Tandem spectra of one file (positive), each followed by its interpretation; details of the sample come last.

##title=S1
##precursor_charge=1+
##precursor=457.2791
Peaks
(57.9353 4)
(58.9912 3)
(71.0862 100) C5H11+
(81.0342 8) C5H5O+
(99.0809 90) C6H11O+
(104.0722 3)
(109.0287 20) C6H5O2+
(127.0395 13) C6H7O3+
(131.8921 4)
(175.8779 4)
(200.8838 3)
(225.2592 4)
(225.7646 3)
(286.7304 5)
(304.2517 4)
(341.1963 16) C18H29O6+
(345.2395 4)
(350.6660 4)
(382.7875 4)
Interpretation: Ion formula C24H41O8+; adduct and structure open. (p = 0.98). tR 822 s.

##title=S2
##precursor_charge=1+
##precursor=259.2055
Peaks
(105.0704 11) C8H9+
(117.0703 22) C9H9+
(119.0857 6) C9H11+
(129.0701 9) C10H9+
(131.0858 19) C10H11+
(133.1014 41) C10H13+
(143.0860 8) C11H11+
(145.1013 8) C11H13+
(157.1015 6) C12H13+
(159.1170 100) C12H15+
(166.9456 9)
(171.1170 24) C13H15+ (C5H12O lost)
(173.1326 68) C13H17+ (C5H10O lost)
(185.1326 36) C14H17+ (C4H10O lost)
(194.9408 53)
(195.1503 14)
(199.1483 26) C15H19+ (C3H8O lost)
(204.1557 25)
(207.8756 12)
(212.9513 16)
(217.9569 43)
(218.1663 6)
(225.8860 9)
(235.8707 12)
(235.8958 5)
(235.9671 8)
(241.1953 23) C18H25+ (H2O lost)
(259.2058 50) precursor
Interpretation: Ion formula C18H27O+; adduct and structure open. Likely class: Prenol lipids. (p = 0.99). tR 814 s.

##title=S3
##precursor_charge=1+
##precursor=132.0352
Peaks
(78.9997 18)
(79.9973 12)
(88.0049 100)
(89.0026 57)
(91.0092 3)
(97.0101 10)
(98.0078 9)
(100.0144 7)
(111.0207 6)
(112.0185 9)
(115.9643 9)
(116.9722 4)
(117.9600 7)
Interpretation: No confident match or formula. tR 807 s.

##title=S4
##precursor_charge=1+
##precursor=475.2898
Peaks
(71.0862 92) C5H11+
(81.9790 6)
(99.0809 100) C6H11O+
(127.0392 54) C6H7O3+
(159.1015 8) C8H15O3+
(223.0641 9)
(225.1123 8) C12H17O4+
(341.1941 14)
(398.8172 7)
Interpretation: C24H43O9+; most likely C24H42O9 as [M+H]+. No structure assigned. Likely class: Saccharolipids. (p = 0.93). tR 804 s.
Structure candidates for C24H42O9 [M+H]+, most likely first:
- 0.12 Acyl-sugar G3:18:0(6,7,5), CCC(C)CCC(=O)OC1C(CO)OC(OC(=O)CC(C)C)C(O)C1OC(=O)CCC(C)C
- 0.07 CCC(C)CC(=O)OC1C(O)OC(CO)C(OC(=O)CC(C)CC)C1OC(=O)CC(C)CC (in silico)
- 0.06 [2,3-di(hexanoyloxy)-4,5,6-trihydroxycyclohexyl] hexanoate, CCCCCC(=O)OC1C(O)C(O)C(O)C(OC(=O)CCCCC)C1OC(=O)CCCCC
- 0.05 CCCCCC(=O)OC1C(O)OC(CO)C(OC(=O)CCCCC)C1OC(=O)CCCCC (in silico)
- 0.70 other

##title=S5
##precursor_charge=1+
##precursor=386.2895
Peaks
(60.0451 28) C2H6NO+
(69.0705 3) C5H9+
(81.0704 4) C6H9+
(83.0862 2) C6H11+
(88.0399 12) C3H6NO2+
(97.1017 2) C7H13+
(106.0503 100) C3H8NO3+
(109.1016 2) C8H13+
(368.2796 13) C21H38NO4+ (H2O lost)
(386.2901 7) precursor
Interpretation: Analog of 3-hydroxyhexadecanoyl serine (CCCCCCCCCCCCCC(O)CC(=O)NC(CO)C(=O)O); mass difference +26.0157, +C2H2. (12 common, 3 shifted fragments) Likely C21H39NO5, observed as [M+H]+. Suggests C2H2 more (two carbons and a double bond). tR 806 s.

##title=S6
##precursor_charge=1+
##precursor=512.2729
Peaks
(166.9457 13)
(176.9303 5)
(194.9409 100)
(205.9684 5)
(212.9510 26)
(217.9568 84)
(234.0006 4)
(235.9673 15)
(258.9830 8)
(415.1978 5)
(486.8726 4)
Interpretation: No annotation. tR 809 s.

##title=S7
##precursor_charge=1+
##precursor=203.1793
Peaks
(67.0549 4) C5H7+
(69.0705 2) C5H9+
(79.0549 5) C6H7+
(81.0705 7) C6H9+
(83.0945 1)
(84.8952 1)
(91.0548 9) C7H7+
(93.0704 5) C7H9+
(95.0861 7) C7H11+
(105.0701 9) C8H9+ (C7H14 lost)
(107.0860 3) C8H11+ (C7H12 lost)
(109.1016 4) C8H13+ (C7H10 lost)
(119.0859 16) C9H11+ (C6H12 lost)
(121.1014 11) C9H13+ (C6H10 lost)
(123.1171 3) C9H15+ (C6H8 lost)
(133.1013 25) C10H13+ (C5H10 lost)
(133.9748 5)
(135.1171 5) C10H15+ (C5H8 lost)
(147.1170 18) C11H15+ (C4H8 lost)
(161.1327 7) C12H17+ (C3H6 lost)
(175.1483 3) C13H19+ (C2H4 lost)
(179.9907 4)
(194.2106 1)
(194.8318 1)
(197.9587 1)
(203.1795 100) precursor
Interpretation: Ion formula C15H23+; adduct and structure open. (p = 1.00). tR 827 s.

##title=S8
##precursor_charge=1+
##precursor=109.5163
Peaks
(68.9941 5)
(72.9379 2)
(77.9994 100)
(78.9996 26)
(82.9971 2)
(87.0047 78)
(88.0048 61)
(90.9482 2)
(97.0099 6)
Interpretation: No annotation. tR 829 s.

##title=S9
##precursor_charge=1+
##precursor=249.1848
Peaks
(67.0550 5) C5H7+
(69.0705 4) C5H9+
(71.0862 3)
(79.0549 3)
(81.0705 7) C6H9+
(91.0548 10) C7H7+
(93.0704 3)
(95.0861 4) C7H11+
(105.0704 5) C8H9+
(107.0861 5) C8H11+
(109.1014 7) C8H13+
(117.0702 3)
(119.0858 41) C9H11+
(121.1014 4) C9H13+
(123.1172 4)
(133.1013 39) C10H13+
(137.0963 8) C9H13O+
(147.0804 7) C10H11O+
(147.1170 14) C11H15+
(161.0963 5) C11H13O+ (C5H12O lost)
(161.1331 6) C12H17+ (C4H8O2 lost)
(165.0910 28) C10H13O2+ (C6H12 lost)
(175.1479 3)
(179.1067 5) C11H15O2+ (C5H10 lost)
(203.1794 100) C15H23+ (CH2O2 lost)
(213.1640 4)
(231.1744 19) C16H23O+ (H2O lost)
(249.1848 81) precursor
Interpretation: C16H25O2+; most likely C16H24O2 as [M+H]+. No structure assigned. (p = 0.87). tR 827 s.

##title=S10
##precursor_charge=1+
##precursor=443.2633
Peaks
(52.8998 6)
(57.0706 38) C4H9+
(58.9755 5)
(68.9357 5)
(71.0862 99) C5H11+
(81.0341 7) C5H5O+
(85.0655 21) C5H9O+
(99.0810 94) C6H11O+
(109.0289 10) C6H5O2+
(116.0645 4)
(127.0392 100) C6H7O3+
(158.0392 5)
(225.1124 11) C12H17O4+
(264.8061 5)
(300.1624 5)
(319.3103 5)
(353.1871 5)
Interpretation: Ion formula C23H39O8+; adduct and structure open. (p = 0.98). tR 832 s.

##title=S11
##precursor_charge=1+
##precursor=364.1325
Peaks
(55.9351 5)
(72.9376 4)
(115.9557 4)
(129.9713 3)
(133.9661 4)
(151.9768 3)
(165.9712 11)
(182.0026 3) C6H4N3O2S+
(206.0388 3) C9H8N3OS+
(224.0497 4) C9H10N3O2S+
(236.0490 5) C10H10N3O2S+
(237.0578 3) C12H13O3S+
(238.0653 8) C10H12N3O2S+
(248.0491 6) C11H10N3O2S+
(250.0648 10) C11H12N3O2S+
(262.0651 7) C12H12N3O2S+
(288.0806 5) C14H14N3O2S+ (C3H8O2 lost)
(290.0961 8) C14H16N3O2S+ (C3H6O2 lost)
(314.0954 4)
(316.1121 8) C16H18N3O2S+ (CH4O2 lost)
(318.1285 13) C16H20N3O2S+ (CH2O2 lost)
(320.1432 4) C16H22N3O2S+ (CO2 lost)
(326.0963 3)
(328.1115 3) C17H18N3O2S+ (2 H2O lost)
(344.1069 7)
(346.1223 63) C17H20N3O3S+ (H2O lost)
(362.1175 5)
(364.1330 100) precursor
Interpretation: C17H22N3O4S+; most likely C17H21N3O4S as [M+H]+. No structure assigned. (p = 0.73). tR 815 s.
Structure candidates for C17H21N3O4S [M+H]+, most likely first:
- 0.21 CC1(C)Cc2c(C#N)c(SCC(=O)O)nc(N3CCOCC3)c2CO1
- 0.79 other

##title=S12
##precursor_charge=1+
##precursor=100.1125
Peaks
(55.0549 39) C4H7+ (C2H7N lost)
(58.0451 5)
(58.0660 6) C3H8N+ (C3H6 lost)
(70.8870 3)
(83.0246 19)
(83.0861 100) C6H11+ (NH3 lost)
(85.9356 4)
(100.1126 39) precursor
Interpretation: Ion formula C6H14N+; adduct and structure open. Likely class: Organonitrogen compounds. (p = 0.92). tR 823 s.

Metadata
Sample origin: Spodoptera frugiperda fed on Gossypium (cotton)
Mass spectrometer: Q Exactive
Preparation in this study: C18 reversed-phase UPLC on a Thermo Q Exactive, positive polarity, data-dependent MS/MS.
Material: larval faeces
Method: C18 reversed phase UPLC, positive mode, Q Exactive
Study: Massive Cotton pos gutcontent faeces
MassIVE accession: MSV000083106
